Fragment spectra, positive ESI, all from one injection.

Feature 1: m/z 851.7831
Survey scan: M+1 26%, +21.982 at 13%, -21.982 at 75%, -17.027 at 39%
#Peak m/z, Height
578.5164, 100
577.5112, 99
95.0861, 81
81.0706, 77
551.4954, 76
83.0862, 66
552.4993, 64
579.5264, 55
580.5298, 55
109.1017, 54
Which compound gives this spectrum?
The ion is C52H103N2O6+. This ion alone may not settle the call. Estimated probability 0.97. tR 20.9 min. CE 27.5.
Peaks:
- 81.0706 C6H9+
- 83.0862 C6H11+
- 95.0861 C7H11+
- 109.1017 C8H13+
- 552.4993 C34H66NO4+
- 577.5112 C36H67NO4+•
- 578.5164 C36H68NO4+

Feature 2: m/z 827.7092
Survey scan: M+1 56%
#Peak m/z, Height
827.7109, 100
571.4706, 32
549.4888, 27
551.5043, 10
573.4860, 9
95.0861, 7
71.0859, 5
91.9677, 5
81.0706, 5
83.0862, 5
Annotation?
Ion C51H96NaO6+, likely [M+Na]+ of C51H96O6; structure open. Likely class: Glycerolipids. Estimated probability 0.95. tR 20.9 min. CE 27.5.
Peaks:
- 71.0859 C5H11+
- 81.0706 C6H9+
- 83.0862 C6H11+
- 95.0861 C7H11+
- 571.4706 C35H64NaO4+
- 573.4860 C35H66NaO4+
- 827.7109 C51H96NaO6+ precursor

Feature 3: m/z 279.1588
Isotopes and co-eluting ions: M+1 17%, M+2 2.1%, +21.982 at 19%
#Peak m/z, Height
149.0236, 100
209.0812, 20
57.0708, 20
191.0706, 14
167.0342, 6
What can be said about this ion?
Ion C16H23O4+, likely [M+H]+ of C16H22O4; structure open. Likely class: Benzene and substituted derivatives. Estimated probability 0.96. tR 20.9 min. CE 27.5.
Peaks:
- 57.0708 C4H9+
- 149.0236 C8H5O3+
- 167.0342 C8H7O4+
- 191.0706 C11H11O3+ (loss of C5H12O)
- 209.0812 C11H13O4+ (loss of C5H10)
Chance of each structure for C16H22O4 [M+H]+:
- 0.06 2-O-pentan-2-yl 1-O-propyl benzene-1,2-dicarboxylate, CCCOC(=O)c1ccccc1C(=O)OC(C)CCC
- 0.04 Dibutyl phthalate, CCCCOC(=O)c1ccccc1C(=O)OCCCC
- 0.03 Diisobutyl phthalate, CC(C)COC(=O)c1ccccc1C(=O)OCC(C)C
- 0.87 not listed

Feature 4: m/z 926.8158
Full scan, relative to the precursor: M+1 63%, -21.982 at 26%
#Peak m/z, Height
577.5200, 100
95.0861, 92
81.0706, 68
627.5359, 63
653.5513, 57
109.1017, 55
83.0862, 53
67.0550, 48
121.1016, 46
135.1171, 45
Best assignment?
Level 3: TG 56:5 | C59H104O6 | [M+NH4]+. tR 20.9 min. CE 27.5.
Peaks:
- 67.0550 C5H7+
- 81.0706 C6H9+
- 83.0862 C6H11+
- 95.0861 C7H11+
- 109.1017 C8H13+
- 121.1016 C9H13+
- 135.1171 C10H15+
- 577.5200 C37H69O4+
- 627.5359 C41H71O4+
- 653.5513 C43H73O4+

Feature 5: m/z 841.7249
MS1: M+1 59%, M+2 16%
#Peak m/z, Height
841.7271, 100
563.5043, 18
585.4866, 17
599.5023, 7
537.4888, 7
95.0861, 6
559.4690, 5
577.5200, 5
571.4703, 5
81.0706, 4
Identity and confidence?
Ion C52H98NaO6+, likely [M+Na]+ of C52H98O6; structure open. Likely class: Glycerolipids. Estimated probability 0.91. tR 20.9 min. CE 27.5.
Peaks:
- 81.0706 C6H9+
- 95.0861 C7H11+
- 571.4703 C35H64NaO4+
- 585.4866 C36H66NaO4+
- 599.5023 C37H68NaO4+
- 841.7271 C52H98NaO6+ precursor

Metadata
Source: Homo sapiens
Instrument: Thermo Q Exactive Orbitrap
Method: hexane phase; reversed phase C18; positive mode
Treatment: adipogenic differentiation cocktail
Time: day 12
Strain: TERT-hWA
Extract: hexane phase
Material: Adipocyte spheroids
Project: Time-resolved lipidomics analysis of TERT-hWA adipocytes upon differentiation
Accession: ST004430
